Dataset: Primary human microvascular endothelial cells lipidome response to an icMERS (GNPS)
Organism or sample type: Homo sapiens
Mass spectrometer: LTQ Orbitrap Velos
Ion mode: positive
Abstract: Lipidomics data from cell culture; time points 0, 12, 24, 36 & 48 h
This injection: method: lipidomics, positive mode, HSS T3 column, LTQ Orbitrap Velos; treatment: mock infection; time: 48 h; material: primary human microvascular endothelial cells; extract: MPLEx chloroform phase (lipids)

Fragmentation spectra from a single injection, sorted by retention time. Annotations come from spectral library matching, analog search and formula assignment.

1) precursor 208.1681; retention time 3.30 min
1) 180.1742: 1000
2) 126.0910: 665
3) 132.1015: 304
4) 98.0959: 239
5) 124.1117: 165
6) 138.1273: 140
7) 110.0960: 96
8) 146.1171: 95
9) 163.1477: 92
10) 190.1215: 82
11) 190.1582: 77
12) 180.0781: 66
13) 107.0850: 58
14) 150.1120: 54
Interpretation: Fragments: 180.1742 C12H22N+, 126.0910 C7H12NO+, 98.0959 C6H12N+. Composition C13H22NO+; not identified further. Estimated probability 0.95.

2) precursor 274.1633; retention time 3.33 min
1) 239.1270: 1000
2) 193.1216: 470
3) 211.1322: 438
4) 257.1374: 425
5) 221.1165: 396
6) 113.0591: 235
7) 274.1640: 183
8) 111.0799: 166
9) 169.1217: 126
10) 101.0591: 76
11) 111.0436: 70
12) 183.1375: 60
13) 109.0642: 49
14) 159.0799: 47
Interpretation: Assigned ions: 239.1270 C13H19O4+, 211.1322 C12H19O3+, 193.1216 C12H17O2+. C13H24NO5+; most likely C13H20O5 as [M+NH4]+. No structure assigned. Estimated probability 0.98.
Chance of each structure for C13H20O5 [M+NH4]+: CC1CC(C)(C2OC(=O)C(C)C(O)C2C)OC1=O (0.23) | CC(=O)C1(C)CC2(O)CC(C)(C(C)=O)OC2(C)O1 (0.08) | none of these (0.69)

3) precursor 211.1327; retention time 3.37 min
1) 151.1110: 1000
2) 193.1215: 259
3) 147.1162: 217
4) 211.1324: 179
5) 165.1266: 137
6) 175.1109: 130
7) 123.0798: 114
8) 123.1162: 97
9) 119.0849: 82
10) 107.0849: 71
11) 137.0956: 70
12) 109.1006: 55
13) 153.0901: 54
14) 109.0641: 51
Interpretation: Main product ions: 193.1215 C12H17O2+, 151.1110 C10H15O+, 147.1162 C11H15+. Composition C12H19O3+; not identified further. Estimated probability 1.00. Co-elutes with 2, which gives this ion as a fragment: possibly formed in the source.

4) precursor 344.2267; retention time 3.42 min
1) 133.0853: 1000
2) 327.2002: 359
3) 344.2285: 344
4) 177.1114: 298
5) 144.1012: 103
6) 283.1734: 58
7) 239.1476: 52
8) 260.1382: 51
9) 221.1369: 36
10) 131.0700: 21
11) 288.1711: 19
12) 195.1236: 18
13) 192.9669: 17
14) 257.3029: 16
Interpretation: Fragments: 327.2002 C14H31O8+, 177.1114 C8H17O4+, 133.0853 C6H13O3+. Best structure, with high confidence: heptaethylene glycol, OCCOCCOCCOCCOCCOCCOCCO (C14H30O8, [M+NH4]+). Likely class: Organooxygen compounds. Estimated probability 0.99.
Chance of each structure for C14H30O8 [M+NH4]+: heptaethylene glycol, OCCOCCOCCOCCOCCOCCOCCO (0.99) | none of these (0.01)

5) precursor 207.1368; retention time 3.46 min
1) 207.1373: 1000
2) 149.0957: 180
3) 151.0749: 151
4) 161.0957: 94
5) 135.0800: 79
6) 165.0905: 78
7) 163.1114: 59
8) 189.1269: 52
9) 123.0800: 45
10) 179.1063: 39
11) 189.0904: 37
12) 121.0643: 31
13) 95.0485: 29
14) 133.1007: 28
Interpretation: Composition C13H19O2+; not identified further. Estimated probability 0.98.

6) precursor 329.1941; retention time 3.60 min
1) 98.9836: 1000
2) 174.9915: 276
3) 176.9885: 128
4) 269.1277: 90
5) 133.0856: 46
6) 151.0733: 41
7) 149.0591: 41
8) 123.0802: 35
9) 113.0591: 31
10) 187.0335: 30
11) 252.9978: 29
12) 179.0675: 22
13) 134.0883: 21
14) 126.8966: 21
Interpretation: Unknown.

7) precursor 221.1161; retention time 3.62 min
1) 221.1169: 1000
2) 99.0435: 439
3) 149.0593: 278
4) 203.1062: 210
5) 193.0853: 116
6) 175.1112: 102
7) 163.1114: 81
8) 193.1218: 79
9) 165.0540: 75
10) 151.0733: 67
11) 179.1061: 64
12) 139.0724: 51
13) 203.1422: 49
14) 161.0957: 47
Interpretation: Composition C13H17O3+; not identified further. Estimated probability 1.00.

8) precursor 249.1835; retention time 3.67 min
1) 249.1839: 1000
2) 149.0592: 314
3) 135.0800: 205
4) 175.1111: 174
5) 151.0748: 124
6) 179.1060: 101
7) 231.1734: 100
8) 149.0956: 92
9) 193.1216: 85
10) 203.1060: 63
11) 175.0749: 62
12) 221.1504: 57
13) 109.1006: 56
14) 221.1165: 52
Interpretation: Fragment formulas: 149.0592 C9H9O2+, 135.0800 C9H11O+. Composition C16H25O2+; not identified further. Estimated probability 1.00.

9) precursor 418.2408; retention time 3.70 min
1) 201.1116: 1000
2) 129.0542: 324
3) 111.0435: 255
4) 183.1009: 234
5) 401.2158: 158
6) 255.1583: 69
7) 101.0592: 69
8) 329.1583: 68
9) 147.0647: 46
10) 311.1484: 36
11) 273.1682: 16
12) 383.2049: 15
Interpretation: Fragments: 201.1116 C10H17O4+, 183.1009 C10H15O3+, 129.0542 C6H9O3+, 111.0435 C6H7O2+. [M+NH4]+ of C20H32O8. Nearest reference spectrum (AA-BD)2 cylic, O=C1CCCCC(=O)OCCCCOC(=O)CCCCC(=O)OCCCCO1; the fit is partial, so an isomer is as likely.

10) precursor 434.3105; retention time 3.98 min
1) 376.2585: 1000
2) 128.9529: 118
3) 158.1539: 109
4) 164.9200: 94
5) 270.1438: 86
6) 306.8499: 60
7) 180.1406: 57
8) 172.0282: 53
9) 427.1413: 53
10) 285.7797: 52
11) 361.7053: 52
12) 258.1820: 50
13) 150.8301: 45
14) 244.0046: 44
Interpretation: Unknown.

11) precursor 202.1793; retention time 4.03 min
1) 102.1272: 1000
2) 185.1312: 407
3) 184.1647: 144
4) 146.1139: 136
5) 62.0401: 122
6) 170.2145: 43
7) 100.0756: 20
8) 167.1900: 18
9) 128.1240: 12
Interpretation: C11H24NO2+; most likely C11H23NO2 as [M+H]+. No structure assigned. Estimated probability 0.92.
Chance of each structure for C11H23NO2 [M+H]+: N-hexyl-5-hydroxypentanamide, CCCCCCNC(=O)CCCCO (0.19) | none of these (0.81)

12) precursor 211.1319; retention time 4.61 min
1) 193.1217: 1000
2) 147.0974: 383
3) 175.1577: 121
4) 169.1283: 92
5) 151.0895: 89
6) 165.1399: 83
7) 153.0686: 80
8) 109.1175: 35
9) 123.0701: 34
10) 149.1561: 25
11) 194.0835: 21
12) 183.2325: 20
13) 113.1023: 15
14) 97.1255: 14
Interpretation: Composition C12H19O3+; not identified further. Estimated probability 0.91.

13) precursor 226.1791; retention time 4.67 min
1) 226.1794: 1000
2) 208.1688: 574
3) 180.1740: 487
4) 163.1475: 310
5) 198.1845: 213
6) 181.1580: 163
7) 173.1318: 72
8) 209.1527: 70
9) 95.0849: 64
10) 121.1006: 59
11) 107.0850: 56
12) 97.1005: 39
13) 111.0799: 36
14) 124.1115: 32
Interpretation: Fragment formulas: 208.1688 C13H22NO+, 180.1740 C12H22N+. Composition C13H24NO2+; not identified further. Estimated probability 0.99.

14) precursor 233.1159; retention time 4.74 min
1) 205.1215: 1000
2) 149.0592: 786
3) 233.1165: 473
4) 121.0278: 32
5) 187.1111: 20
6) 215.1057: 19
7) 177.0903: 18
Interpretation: Peaks explained: 205.1215 C13H17O2+, 149.0592 C9H9O2+. Composition C14H17O3+; not identified further. Likely class: Organooxygen compounds. Estimated probability 1.00.

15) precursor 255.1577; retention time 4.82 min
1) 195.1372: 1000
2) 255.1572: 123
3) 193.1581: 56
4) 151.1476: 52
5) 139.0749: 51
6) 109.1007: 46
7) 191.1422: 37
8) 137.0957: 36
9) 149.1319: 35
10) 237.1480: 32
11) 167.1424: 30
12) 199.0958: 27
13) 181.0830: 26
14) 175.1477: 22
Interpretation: Composition C14H23O4+; not identified further. Estimated probability 0.99.

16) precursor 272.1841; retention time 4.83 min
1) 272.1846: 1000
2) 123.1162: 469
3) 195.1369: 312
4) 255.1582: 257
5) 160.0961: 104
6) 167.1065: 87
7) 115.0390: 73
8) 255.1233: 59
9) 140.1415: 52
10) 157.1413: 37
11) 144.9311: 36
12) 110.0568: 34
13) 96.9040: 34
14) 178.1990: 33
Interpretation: Main product ions: 255.1582 C14H23O4+, 195.1369 C12H19O2+, 123.1162 C9H15+. Composition C14H26NO4+; not identified further. Estimated probability 0.98.

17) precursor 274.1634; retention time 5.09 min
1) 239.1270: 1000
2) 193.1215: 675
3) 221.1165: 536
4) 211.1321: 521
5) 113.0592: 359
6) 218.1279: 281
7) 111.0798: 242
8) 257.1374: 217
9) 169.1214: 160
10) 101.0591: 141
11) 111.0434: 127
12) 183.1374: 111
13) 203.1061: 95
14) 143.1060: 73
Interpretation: Peaks explained: 239.1270 C13H19O4+, 221.1165 C13H17O3+, 211.1321 C12H19O3+, 193.1215 C12H17O2+. Composition C13H24NO5+; not identified further. Estimated probability 1.00.

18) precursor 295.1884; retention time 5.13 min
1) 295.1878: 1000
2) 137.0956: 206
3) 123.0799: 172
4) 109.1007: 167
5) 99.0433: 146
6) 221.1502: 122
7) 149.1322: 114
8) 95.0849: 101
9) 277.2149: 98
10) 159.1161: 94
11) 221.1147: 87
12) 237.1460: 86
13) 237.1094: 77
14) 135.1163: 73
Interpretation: Peaks explained: 149.1322 C11H17+, 137.0956 C9H13O+, 123.0799 C8H11O+, 109.1007 C8H13+, 99.0433 C5H7O2+, 95.0849 C7H11+. Composition C17H27O4+; not identified further. Estimated probability 0.98.

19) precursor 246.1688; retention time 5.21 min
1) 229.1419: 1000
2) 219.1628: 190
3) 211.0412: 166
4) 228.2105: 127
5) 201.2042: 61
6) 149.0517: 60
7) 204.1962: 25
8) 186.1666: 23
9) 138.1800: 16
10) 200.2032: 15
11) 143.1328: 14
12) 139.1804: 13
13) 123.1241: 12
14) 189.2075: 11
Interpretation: Composition C12H24NO4+; not identified further. Estimated probability 0.94.

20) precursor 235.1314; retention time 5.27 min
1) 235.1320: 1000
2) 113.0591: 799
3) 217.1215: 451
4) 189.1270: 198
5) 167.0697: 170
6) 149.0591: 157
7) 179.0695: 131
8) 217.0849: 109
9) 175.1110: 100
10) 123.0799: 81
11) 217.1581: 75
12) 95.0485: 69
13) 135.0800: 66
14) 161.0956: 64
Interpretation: Main product ions: 217.1215 C14H17O2+, 189.1270 C13H17O+, 179.0695 C10H11O3+, 167.0697 C9H11O3+, 149.0591 C9H9O2+, 113.0591 C6H9O2+. Composition C14H19O3+; not identified further. Estimated probability 1.00.

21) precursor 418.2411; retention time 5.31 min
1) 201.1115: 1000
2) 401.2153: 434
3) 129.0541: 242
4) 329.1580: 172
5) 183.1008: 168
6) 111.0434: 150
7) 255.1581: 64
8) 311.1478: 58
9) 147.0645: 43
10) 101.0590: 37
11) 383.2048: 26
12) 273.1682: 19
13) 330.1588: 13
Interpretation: Main product ions: 401.2153 C20H33O8+, 201.1115 C10H17O4+. Composition C20H36NO8+; not identified further. Estimated probability 1.00.

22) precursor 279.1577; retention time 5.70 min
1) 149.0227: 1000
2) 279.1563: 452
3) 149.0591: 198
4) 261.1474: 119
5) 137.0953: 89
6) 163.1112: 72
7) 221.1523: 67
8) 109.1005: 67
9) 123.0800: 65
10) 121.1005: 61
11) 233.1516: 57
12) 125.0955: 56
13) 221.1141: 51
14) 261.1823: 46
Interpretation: Assigned ions: 261.1474 C16H21O3+, 149.0591 C9H9O2+, 149.0227 C8H5O3+, 137.0953 C9H13O+. Composition C16H23O4+; not identified further. Likely class: Benzene and substituted derivatives. Estimated probability 1.00.

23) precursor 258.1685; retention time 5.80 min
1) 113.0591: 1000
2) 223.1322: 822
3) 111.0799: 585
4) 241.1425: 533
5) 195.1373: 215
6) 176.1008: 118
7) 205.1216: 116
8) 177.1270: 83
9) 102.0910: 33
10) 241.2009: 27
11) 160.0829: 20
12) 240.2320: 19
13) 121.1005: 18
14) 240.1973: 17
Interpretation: Fragment formulas: 241.1425 C13H21O4+, 223.1322 C13H19O3+, 205.1216 C13H17O2+, 195.1373 C12H19O2+, 113.0591 C6H9O2+, 111.0799 C7H11O+. Composition C13H24NO4+; not identified further. Likely class: Lactones. Estimated probability 1.00.

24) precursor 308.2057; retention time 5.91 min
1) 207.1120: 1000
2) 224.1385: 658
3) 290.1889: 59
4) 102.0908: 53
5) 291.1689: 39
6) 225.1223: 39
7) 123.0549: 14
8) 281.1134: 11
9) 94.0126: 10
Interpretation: Not annotated.

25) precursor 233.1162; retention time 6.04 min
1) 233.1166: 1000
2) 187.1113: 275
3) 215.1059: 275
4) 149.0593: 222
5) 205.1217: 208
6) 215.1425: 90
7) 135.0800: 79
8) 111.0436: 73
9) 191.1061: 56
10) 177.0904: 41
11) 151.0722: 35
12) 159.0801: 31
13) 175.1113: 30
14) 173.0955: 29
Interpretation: Fragment formulas: 215.1059 C14H15O2+, 205.1217 C13H17O2+, 187.1113 C13H15O+, 149.0593 C9H9O2+, 135.0800 C9H11O+, 111.0436 C6H7O2+. Composition C14H17O3+; not identified further. Estimated probability 0.99.

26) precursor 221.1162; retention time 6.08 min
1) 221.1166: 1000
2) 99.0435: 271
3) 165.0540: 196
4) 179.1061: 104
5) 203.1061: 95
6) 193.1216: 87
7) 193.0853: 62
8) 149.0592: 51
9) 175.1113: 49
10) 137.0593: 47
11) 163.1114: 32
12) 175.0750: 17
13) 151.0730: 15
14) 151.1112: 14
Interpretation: Assigned ions: 179.1061 C11H15O2+, 165.0540 C9H9O3+, 99.0435 C5H7O2+. Composition C13H17O3+; not identified further. Estimated probability 1.00.

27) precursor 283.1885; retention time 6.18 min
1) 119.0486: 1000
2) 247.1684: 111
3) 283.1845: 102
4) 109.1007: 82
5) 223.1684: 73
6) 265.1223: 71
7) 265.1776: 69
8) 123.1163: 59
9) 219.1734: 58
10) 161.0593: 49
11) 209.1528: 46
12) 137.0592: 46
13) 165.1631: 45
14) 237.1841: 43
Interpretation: C16H27O4+; most likely C16H26O4 as [M+H]+. No structure assigned. Estimated probability 0.80.

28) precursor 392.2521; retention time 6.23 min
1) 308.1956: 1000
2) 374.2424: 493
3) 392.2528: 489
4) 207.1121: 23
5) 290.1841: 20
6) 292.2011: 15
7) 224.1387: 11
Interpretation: Fragments: 374.2424 C21H32N3O3+, 308.1956 C16H26N3O3+. C21H34N3O4+; most likely C21H33N3O4 as [M+H]+. No structure assigned. Likely class: Benzene and substituted derivatives. Estimated probability 0.99.
Chance of each structure for C21H33N3O4 [M+H]+: CC(C)(C)C(=O)Nc1cc(NC(=O)C(C)(C)C)c(O)c(NC(=O)C(C)(C)C)c1 (in silico) (0.04) | CC(C)CC(=O)Nc1cc(NC(=O)CC(C)C)c(O)c(NC(=O)CC(C)C)c1 (in silico) (0.04) | CCCCC(=O)Nc1cc(NC(=O)CCCC)c(O)c(NC(=O)CCCC)c1 (in silico) (0.03) | none of these (0.89)

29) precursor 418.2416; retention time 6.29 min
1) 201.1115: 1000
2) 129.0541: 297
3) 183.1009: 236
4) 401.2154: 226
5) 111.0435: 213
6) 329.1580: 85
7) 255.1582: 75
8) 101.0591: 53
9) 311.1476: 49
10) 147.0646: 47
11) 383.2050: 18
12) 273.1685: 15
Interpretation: Neutral losses: H3N (ammonia) to 401.2154. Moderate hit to (AA-BD)2 cylic, O=C1CCCCC(=O)OCCCCOC(=O)CCCCC(=O)OCCCCO1; C20H32O8 as [M+NH4]+. The formula is firmer than the structure.

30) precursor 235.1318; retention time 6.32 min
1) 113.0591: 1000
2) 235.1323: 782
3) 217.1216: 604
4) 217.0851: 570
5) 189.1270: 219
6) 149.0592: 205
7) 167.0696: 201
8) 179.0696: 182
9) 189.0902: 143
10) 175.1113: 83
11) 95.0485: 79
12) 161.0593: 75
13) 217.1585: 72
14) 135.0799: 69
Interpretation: Peaks explained: 217.1216 C14H17O2+, 189.1270 C13H17O+, 149.0592 C9H9O2+, 113.0591 C6H9O2+. C14H19O3+; most likely C14H18O3 as [M+H]+. No structure assigned. Estimated probability 0.93.

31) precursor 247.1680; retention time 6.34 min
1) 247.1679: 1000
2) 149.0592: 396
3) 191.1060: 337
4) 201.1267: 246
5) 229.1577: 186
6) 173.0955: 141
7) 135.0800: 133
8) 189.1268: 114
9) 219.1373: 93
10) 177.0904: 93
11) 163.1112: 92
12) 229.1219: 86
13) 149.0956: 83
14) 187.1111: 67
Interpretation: Fragment formulas: 201.1267 C14H17O+, 191.1060 C12H15O2+, 149.0592 C9H9O2+. Composition C16H23O2+; not identified further. Estimated probability 1.00.

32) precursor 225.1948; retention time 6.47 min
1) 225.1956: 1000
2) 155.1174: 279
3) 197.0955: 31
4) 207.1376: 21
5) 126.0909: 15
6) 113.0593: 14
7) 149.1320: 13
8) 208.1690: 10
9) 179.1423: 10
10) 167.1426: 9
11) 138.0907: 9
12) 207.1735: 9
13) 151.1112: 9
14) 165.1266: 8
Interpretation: Main product ions: 155.1174 C8H15N2O+, 126.0909 C7H12NO+. C13H25N2O+; most likely C13H24N2O as [M+H]+. No structure assigned. Estimated probability 0.81.

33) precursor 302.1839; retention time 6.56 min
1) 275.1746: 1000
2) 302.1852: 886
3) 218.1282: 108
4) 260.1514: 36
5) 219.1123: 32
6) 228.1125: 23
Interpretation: Fragments: 275.1746 C16H23N2O2+, 218.1282 C12H16N3O+. C17H24N3O2+; most likely C17H23N3O2 as [M+H]+. No structure assigned. Estimated probability 0.95.
